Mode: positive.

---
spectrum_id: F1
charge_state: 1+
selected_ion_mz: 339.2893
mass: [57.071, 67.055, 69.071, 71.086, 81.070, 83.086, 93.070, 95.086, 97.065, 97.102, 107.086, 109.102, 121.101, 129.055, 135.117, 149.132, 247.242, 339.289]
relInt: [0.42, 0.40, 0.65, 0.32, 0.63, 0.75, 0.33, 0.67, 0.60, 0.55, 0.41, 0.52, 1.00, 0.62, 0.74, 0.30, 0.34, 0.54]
annotation: ["C4H9+", "C5H7+", "C5H9+", "C5H11+", "C6H9+", "C6H11+", "C7H9+", "C7H11+", "C6H9O+", "C7H13+", "C8H11+", "C8H13+", "C9H13+", "C6H9O3+", "C10H15+", "C11H17+ (loss of C10H22O3)", "C18H31+ (loss of C3H8O3)", "C21H39O3+ precursor"]
ID: Likely formula C21H40O4 ([M+H-H2O]+, ion C21H39O3+). Confidence 0.96. Elutes at 26.2 min.

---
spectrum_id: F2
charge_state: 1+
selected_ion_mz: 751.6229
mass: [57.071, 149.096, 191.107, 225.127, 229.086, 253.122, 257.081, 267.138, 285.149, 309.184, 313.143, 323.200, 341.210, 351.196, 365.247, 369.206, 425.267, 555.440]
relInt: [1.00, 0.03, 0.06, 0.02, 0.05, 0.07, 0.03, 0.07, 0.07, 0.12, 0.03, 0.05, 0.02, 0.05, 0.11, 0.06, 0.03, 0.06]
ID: No confident match or formula. Elutes at 26.2 min.

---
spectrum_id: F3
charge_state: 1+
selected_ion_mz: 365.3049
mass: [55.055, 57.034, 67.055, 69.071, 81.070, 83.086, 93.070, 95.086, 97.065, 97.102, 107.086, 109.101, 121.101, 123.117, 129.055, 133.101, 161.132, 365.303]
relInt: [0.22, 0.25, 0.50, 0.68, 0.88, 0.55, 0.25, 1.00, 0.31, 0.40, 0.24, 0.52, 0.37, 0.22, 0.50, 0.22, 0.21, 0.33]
annotation: ["C4H7+", "C3H5O+", "C5H7+", "C5H9+", "C6H9+", "C6H11+", "C7H9+", "C7H11+", "C6H9O+", "C7H13+", "C8H11+", "C8H13+", "C9H13+", "C9H15+", null, "C10H13+", "C12H17+", "C23H41O3+ precursor"]
ID: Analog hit: MG 16:1 | [M+H-H2O]+ | delta +54.0470 | +C4H6. (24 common, 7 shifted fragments) That gives C23H41O3+. The formula is firmer than the structure. Elutes at 26.3 min.

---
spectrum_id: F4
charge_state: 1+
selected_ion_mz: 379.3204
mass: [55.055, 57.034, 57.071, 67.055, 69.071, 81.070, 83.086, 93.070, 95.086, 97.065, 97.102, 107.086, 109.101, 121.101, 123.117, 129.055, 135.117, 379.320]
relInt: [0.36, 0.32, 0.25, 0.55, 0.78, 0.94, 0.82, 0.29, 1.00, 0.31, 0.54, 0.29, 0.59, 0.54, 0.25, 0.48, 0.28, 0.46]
annotation: ["C4H7+", "C3H5O+", "C4H9+", "C5H7+", "C5H9+", "C6H9+", "C6H11+", "C7H9+", "C7H11+", "C6H9O+", "C7H13+", "C8H11+", "C8H13+", "C9H13+", "C9H15+", null, "C10H15+", "C24H43O3+ precursor"]
ID: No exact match. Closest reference: MG 16:1 ([M+H-H2O]+ 311.2581), shifted by +68.0626 (+C5H8). (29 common, 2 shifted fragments) Ion formula C24H43O3+. The scaffold is a hypothesis. Elutes at 26.3 min.

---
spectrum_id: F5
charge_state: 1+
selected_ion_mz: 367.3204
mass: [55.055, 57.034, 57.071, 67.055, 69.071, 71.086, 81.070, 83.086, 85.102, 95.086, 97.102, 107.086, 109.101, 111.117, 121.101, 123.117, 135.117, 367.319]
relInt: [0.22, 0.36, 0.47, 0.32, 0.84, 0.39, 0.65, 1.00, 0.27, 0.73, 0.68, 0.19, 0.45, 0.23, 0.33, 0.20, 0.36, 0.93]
annotation: ["C4H7+", "C3H5O+", "C4H9+", "C5H7+", "C5H9+", "C5H11+", "C6H9+", "C6H11+", "C6H13+", "C7H11+", "C7H13+", "C8H11+", "C8H13+", "C8H15+", "C9H13+", "C9H15+", "C10H15+", "C23H43O3+ precursor"]
ID: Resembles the [M+H-H2O]+ spectrum of MG 16:1 (m/z 311.2581); the precursor differs by +C4H8. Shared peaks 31, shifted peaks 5. Ion formula C23H43O3+. Probably C4H8 more (longer chain); the site is not known. Elutes at 26.3 min.

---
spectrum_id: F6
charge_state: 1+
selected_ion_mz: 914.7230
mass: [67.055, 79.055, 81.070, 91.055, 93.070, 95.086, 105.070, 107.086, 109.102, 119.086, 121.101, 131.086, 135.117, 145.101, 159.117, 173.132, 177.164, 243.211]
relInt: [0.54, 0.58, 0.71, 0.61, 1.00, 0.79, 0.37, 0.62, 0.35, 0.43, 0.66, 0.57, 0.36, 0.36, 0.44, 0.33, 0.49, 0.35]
annotation: ["C5H7+", "C6H7+", "C6H9+", "C7H7+", "C7H9+", "C7H11+", "C8H9+", "C8H11+", "C8H13+", "C9H11+", "C9H13+", "C10H11+", "C10H15+", "C11H13+", "C12H15+", "C13H17+", "C13H21+", "C18H27+"]
ID: Ion formula probably C59H96NO6+. Elutes at 26.4 min.

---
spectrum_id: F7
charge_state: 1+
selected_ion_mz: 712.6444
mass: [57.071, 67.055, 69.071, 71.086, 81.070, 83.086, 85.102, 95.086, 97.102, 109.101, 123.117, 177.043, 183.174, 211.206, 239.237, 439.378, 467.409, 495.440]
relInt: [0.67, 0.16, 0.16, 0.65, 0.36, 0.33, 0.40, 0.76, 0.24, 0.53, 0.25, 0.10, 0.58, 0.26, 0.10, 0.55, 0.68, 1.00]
annotation: ["C4H9+", "C5H7+", "C5H9+", "C5H11+", "C6H9+", "C6H11+", "C6H13+", "C7H11+", "C7H13+", "C8H13+", "C9H15+", null, "C12H23O+", "C14H27O+", null, null, null, null]
ID: [M+NH4]+ of TG 40:0, C43H82O6 (rule-based lipid annotation). Elutes at 26.4 min.

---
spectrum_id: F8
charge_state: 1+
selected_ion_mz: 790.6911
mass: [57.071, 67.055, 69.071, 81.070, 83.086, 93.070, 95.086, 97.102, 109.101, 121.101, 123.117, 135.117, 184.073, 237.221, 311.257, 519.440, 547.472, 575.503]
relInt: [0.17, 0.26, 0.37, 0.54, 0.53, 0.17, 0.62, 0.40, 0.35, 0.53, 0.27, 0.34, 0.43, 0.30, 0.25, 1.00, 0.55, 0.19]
annotation: ["C4H9+", "C5H7+", "C5H9+", "C6H9+", "C6H11+", "C7H9+", "C7H11+", "C7H13+", "C8H13+", "C9H13+", "C9H15+", "C10H15+", null, null, null, null, null, null]
ID: triacylglycerol; TG 46:3; C49H88O6; [M+NH4]+. Elutes at 26.5 min.

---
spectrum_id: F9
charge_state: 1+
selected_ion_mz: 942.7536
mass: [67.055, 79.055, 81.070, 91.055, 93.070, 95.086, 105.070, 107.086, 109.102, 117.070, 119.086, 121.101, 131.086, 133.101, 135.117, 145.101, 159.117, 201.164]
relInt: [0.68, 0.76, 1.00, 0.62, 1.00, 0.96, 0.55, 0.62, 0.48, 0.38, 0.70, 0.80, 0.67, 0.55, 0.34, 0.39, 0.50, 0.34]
annotation: ["C5H7+", "C6H7+", "C6H9+", "C7H7+", "C7H9+", "C7H11+", "C8H9+", "C8H11+", "C8H13+", "C9H9+", "C9H11+", "C9H13+", "C10H11+", "C10H13+", "C10H15+", "C11H13+", "C12H15+", "C15H21+"]
ID: Likely formula C61H96O6 ([M+NH4]+, ion C61H100NO6+). Likely class: Glycerolipids. Confidence 0.97. Elutes at 26.6 min.

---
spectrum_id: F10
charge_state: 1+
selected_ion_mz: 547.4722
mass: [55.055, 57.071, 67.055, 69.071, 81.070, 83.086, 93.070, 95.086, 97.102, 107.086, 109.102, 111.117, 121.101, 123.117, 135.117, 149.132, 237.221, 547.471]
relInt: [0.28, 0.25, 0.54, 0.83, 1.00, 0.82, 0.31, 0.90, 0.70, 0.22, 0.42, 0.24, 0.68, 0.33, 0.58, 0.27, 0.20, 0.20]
annotation: ["C4H7+", "C4H9+", "C5H7+", "C5H9+", "C6H9+", "C6H11+", "C7H9+", "C7H11+", "C7H13+", "C8H11+", "C8H13+", "C8H15+", "C9H13+", "C9H15+", "C10H15+", "C11H17+", "C16H29O+", "C35H63O4+ precursor"]
ID: Ion formula C35H63O4+; adduct and structure open. Likely class: Glycerolipids. Confidence 0.99. Elutes at 26.7 min.

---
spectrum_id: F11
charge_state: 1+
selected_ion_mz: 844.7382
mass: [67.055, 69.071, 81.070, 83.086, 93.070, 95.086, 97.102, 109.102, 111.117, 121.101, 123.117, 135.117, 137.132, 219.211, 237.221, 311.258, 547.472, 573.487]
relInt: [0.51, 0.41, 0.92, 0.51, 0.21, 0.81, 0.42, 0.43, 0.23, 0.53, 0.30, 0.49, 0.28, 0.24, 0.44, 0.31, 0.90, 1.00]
annotation: ["C5H7+", "C5H9+", "C6H9+", "C6H11+", "C7H9+", "C7H11+", "C7H13+", "C8H13+", "C8H15+", "C9H13+", "C9H15+", "C10H15+", "C10H17+", "C16H27+", "C16H29O+", null, "C35H63O4+", null]
ID: Level 3: TG 50:4 | C53H94O6 | [M+NH4]+. Elutes at 26.7 min.

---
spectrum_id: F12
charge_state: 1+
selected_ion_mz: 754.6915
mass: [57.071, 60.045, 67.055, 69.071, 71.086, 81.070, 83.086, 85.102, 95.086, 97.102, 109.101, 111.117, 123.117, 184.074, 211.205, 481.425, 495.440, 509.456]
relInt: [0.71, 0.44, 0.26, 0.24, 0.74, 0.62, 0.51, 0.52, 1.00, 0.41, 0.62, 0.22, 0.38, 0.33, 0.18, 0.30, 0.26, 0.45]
annotation: ["C4H9+", null, "C5H7+", "C5H9+", "C5H11+", "C6H9+", "C6H11+", "C6H13+", "C7H11+", "C7H13+", "C8H13+", "C8H15+", "C9H15+", "C9H12O4+•", "C14H27O+", "C30H57O4+", null, null]
ID: Formula only (level 4): ion C46H92NO6+; adduct uncertain. Elutes at 26.7 min.

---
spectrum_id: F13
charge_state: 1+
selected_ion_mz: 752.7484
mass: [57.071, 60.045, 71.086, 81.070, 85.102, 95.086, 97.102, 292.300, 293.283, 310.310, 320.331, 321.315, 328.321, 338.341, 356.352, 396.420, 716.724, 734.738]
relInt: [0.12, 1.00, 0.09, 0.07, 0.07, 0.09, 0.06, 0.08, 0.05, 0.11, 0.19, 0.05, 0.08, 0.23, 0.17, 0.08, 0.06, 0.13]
annotation: ["C4H9+", "C2H6NO+", "C5H11+", "C6H9+", "C6H13+", "C7H11+", "C7H13+", "C20H38N+", null, "C20H40NO+", null, null, null, null, null, "C26H54NO+", null, null]
ID: Likely formula C48H97NO4 ([M+H]+, ion C48H98NO4+). Confidence 0.99. Elutes at 26.8 min.

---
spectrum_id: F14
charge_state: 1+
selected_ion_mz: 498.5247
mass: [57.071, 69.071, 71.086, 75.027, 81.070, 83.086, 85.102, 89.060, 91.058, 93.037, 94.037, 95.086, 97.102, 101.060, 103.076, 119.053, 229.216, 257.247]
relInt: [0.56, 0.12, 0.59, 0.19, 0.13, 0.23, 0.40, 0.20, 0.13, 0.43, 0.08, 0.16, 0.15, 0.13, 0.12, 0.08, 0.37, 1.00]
annotation: ["C4H9+", "C5H9+", "C5H11+", null, "C6H9+", "C6H11+", "C6H13+", null, null, null, null, "C7H11+", "C7H13+", "C5H9O2+", "C5H11O2+", null, "C14H29O2+", "C16H33O2+"]
ID: Ion formula C32H68NO2+; adduct and structure open. This ion alone may not settle the call. Confidence 0.91. Elutes at 26.8 min.

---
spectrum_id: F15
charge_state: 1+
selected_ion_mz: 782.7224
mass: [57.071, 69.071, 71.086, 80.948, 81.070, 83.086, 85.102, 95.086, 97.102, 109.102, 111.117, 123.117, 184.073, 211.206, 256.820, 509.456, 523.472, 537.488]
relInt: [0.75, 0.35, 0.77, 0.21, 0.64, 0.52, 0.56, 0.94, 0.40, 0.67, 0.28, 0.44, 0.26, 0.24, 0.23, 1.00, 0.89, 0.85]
annotation: ["C4H9+", "C5H9+", "C5H11+", null, "C6H9+", "C6H11+", "C6H13+", "C7H11+", "C7H13+", "C8H13+", "C8H15+", "C9H15+", null, "C14H27O+", null, null, null, "C34H65O4+"]
ID: triacylglycerol; TG 45:0; C48H92O6; [M+NH4]+. Elutes at 26.9 min.

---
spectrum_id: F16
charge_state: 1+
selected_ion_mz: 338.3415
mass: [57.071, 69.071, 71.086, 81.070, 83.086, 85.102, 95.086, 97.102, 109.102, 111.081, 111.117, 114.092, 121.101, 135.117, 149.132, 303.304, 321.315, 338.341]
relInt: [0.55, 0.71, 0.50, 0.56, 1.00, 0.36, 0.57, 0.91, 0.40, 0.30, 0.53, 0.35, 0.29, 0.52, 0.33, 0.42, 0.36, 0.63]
annotation: ["C4H9+", "C5H9+", "C5H11+", "C6H9+", "C6H11+", "C6H13+", "C7H11+", "C7H13+", "C8H13+", "C7H11O+", "C8H15+", "C6H12NO+", "C9H13+", "C10H15+", "C11H17+ (loss of C11H27NO)", null, null, "C22H44NO+ precursor"]
ID: Ion formula C22H44NO+; adduct and structure open. Likely class: Fatty Acyls. Confidence 1.00. Elutes at 27.0 min.

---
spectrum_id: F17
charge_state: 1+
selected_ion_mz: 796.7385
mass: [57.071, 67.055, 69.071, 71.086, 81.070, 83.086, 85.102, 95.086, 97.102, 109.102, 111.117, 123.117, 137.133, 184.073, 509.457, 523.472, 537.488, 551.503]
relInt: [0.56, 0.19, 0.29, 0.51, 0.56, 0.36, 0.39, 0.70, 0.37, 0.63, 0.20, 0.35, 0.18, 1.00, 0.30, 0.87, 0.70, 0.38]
annotation: ["C4H9+", "C5H7+", "C5H9+", "C5H11+", "C6H9+", "C6H11+", "C6H13+", "C7H11+", "C7H13+", "C8H13+", "C8H15+", "C9H15+", "C10H17+", null, "C32H61O4+", "C33H63O4+", "C34H65O4+", null]
ID: triacylglycerol; TG 46:0; C49H94O6; [M+NH4]+. Elutes at 27.0 min.

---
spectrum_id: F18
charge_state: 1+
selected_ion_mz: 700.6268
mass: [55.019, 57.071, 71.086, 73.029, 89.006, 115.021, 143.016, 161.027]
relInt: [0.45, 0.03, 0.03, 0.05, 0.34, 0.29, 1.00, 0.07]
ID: Unknown. Elutes at 27.0 min.

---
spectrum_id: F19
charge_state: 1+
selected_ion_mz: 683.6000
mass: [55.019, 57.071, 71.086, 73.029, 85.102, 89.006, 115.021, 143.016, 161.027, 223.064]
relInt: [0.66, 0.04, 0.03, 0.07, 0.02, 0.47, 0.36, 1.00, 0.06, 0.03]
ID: Not annotated. Elutes at 27.1 min.

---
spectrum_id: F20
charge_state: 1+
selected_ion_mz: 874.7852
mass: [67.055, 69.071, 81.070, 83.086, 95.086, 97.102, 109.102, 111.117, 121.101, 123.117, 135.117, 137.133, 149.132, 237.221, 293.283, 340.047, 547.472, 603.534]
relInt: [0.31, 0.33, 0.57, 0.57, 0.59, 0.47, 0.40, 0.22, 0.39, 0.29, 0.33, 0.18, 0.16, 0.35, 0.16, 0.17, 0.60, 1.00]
annotation: ["C5H7+", "C5H9+", "C6H9+", "C6H11+", "C7H11+", "C7H13+", "C8H13+", "C8H15+", "C9H13+", "C9H15+", "C10H15+", "C10H17+", "C11H17+", "C16H29O+", null, null, null, null]
ID: triacylglycerol; TG 52:3; C55H100O6; [M+NH4]+. Only the total of carbons and double bonds is known. Elutes at 27.1 min.

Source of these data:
Source given for the study: Bathymodiolus antarcticus|1684310
Instrument: Q Exactive
Preparation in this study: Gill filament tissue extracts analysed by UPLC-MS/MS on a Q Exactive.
This injection: material: gill filament
Data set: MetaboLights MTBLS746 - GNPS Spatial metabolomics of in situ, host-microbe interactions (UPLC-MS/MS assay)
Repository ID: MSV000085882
